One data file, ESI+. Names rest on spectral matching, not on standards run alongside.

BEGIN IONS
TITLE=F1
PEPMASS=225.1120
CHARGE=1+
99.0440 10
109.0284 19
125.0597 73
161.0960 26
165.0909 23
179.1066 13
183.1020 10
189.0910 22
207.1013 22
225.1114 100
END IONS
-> The ion is C12H17O4+. Confidence 1.00. Eluted at 9.6 min.
Peaks: 99.0440 C5H7O2+ loss of C7H10O2; 109.0284 C6H5O2+ loss of C6H12O2; 125.0597 C7H9O2+ loss of C5H8O2; 161.0960 C11H13O+ loss of CH2O2 + H2O; 165.0909 C10H13O2+ loss of C2H4O2; 179.1066 C11H15O2+ loss of CH2O2; 183.1020 C10H15O3+ loss of C2H2O; 189.0910 C12H13O2+ loss of 2 H2O; 207.1013 C12H15O3+ loss of H2O; 225.1114 C12H17O4+ (precursor)

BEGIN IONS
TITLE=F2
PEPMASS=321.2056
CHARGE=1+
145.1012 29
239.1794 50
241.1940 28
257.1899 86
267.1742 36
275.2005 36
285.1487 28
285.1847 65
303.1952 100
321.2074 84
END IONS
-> The ion is C19H29O4+. Confidence 1.00. Eluted at 9.5 min.
Peaks: 145.1012 C11H13+ loss of C8H16O4; 239.1794 C18H23+ loss of CH6O4; 241.1940 C18H25+ loss of CH4O4; 257.1899 C18H25O+ loss of CH2O2 + H2O; 267.1742 C19H23O+ loss of 3 H2O; 275.2005 C18H27O2+ loss of CH2O2; 285.1847 C19H25O2+ loss of 2 H2O; 303.1952 C19H27O3+ loss of H2O; 321.2074 C19H29O4+ (precursor)

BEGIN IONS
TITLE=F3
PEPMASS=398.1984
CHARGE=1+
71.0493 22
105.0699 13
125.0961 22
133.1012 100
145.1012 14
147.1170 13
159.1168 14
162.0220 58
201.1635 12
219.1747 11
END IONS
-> The ion is C20H32NO5S+. Confidence 0.95. Eluted at 9.5 min.
Peaks: 71.0493 C4H7O+; 105.0699 C8H9+; 125.0961 C8H13O+; 133.1012 C10H13+; 145.1012 C11H13+; 147.1170 C11H15+; 159.1168 C12H15+; 162.0220 C5H8NO3S+; 201.1635 C15H21+ loss of C5H11NO5S; 219.1747 C15H23O+ loss of C5H9NO4S

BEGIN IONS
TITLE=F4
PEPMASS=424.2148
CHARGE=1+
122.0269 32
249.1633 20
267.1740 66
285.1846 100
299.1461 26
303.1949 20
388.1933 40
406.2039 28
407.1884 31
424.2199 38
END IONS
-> Best ion formula, uncertain: C22H34NO5S+. Confidence 0.79. Eluted at 9.5 min.
Peaks: 122.0269 C3H8NO2S+; 249.1633 C19H21+ loss of C3H13NO5S; 267.1740 C19H23O+ loss of C3H11NO4S; 285.1846 C19H25O2+ loss of C3H9NO3S; 299.1461 C19H23OS+ loss of C3H11NO4; 303.1949 C19H27O3+ loss of C3H7NO2S; 388.1933 C22H30NO3S+ loss of 2 H2O; 406.2039 C22H32NO4S+ loss of H2O; 407.1884 C22H31O5S+ loss of NH3; 424.2199 C22H34NO5S+ (precursor)

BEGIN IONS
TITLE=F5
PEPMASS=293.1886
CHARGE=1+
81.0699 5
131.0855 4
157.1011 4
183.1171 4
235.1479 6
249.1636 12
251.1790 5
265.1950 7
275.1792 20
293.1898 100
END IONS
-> The ion is C21H25O+. Confidence 0.99. Eluted at 9.5 min.
Chance of each structure for C21H28O3 [M+H-2H2O]+: CC(=O)C1(O)CCC2C3C=CC4=CC(O)C=CC4(C)C3CCC21C 11%; something else 89%
Peaks: 81.0699 C6H9+; 131.0855 C10H11+ loss of C11H14O; 157.1011 C12H13+ loss of C9H12O; 183.1171 C14H15+ loss of C7H10O; 235.1479 C18H19+ loss of C3H6O; 249.1636 C19H21+ loss of C2H4O; 251.1790 C19H23+ loss of C2H2O; 265.1950 C20H25+ loss of CO; 275.1792 C21H23+ loss of H2O; 293.1898 C21H25O+ (precursor)

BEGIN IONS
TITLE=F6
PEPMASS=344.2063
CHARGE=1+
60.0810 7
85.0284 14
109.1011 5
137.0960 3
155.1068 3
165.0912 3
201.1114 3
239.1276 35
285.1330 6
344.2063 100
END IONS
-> The ion is C17H30NO6+. Likely class: Fatty Acyls. Confidence 1.00. Eluted at 9.5 min.
Peaks: 60.0810 C3H10N+; 85.0284 C4H5O2+; 109.1011 C8H13+; 137.0960 C9H13O+; 155.1068 C9H15O2+ loss of C8H15NO4; 165.0912 C10H13O2+ loss of C7H17NO4; 201.1114 C10H17O4+ loss of C7H13NO2; 239.1276 C13H19O4+ loss of C4H11NO2; 285.1330 C14H21O6+ loss of C3H9N; 344.2063 C17H30NO6+ (precursor)

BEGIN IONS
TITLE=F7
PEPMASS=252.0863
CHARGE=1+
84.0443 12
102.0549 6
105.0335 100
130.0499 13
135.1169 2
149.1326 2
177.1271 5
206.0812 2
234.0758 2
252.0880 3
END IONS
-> Level 2: 2-(phenylcarbonylamino)pentanedioic acid | C12H13NO5 | [M+H]+ | C(=O)(O)CCC(NC(=O)c1ccccc1)C(=O)O Regioisomers cannot be ruled out by MS2. Eluted at 9.6 min.
Peaks: 84.0443 C4H6NO+ loss of C8H8O4; 102.0549 C4H8NO2+ loss of C8H6O3; 105.0335 C7H5O+ benzoyl; 130.0499 C5H8NO3+ loss of C7H6O2; 206.0812 C11H12NO3+ loss of CH2O2; 234.0758 C12H12NO4+ loss of H2O; 252.0880 C12H14NO5+ (precursor)

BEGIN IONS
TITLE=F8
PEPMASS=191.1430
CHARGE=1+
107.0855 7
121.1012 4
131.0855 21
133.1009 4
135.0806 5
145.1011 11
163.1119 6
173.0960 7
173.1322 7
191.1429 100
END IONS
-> The ion is C13H19O+. Confidence 1.00. Eluted at 9.6 min.
Peaks: 107.0855 C8H11+ loss of C5H8O; 121.1012 C9H13+ loss of C4H6O; 131.0855 C10H11+ loss of C3H8O; 133.1009 C10H13+ loss of C3H6O; 135.0806 C9H11O+ loss of C4H8; 145.1011 C11H13+ loss of C2H6O; 163.1119 C11H15O+ loss of C2H4; 173.1322 C13H17+ loss of H2O; 191.1429 C13H19O+ (precursor)

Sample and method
Sample origin: Homo sapiens
Preparation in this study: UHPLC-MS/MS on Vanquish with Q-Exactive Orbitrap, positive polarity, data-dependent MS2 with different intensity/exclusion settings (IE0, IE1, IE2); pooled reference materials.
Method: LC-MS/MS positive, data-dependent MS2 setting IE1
Material: meconium
Project: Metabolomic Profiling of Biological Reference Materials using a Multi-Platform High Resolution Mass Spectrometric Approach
Tags: Metabolomics, Biofluid
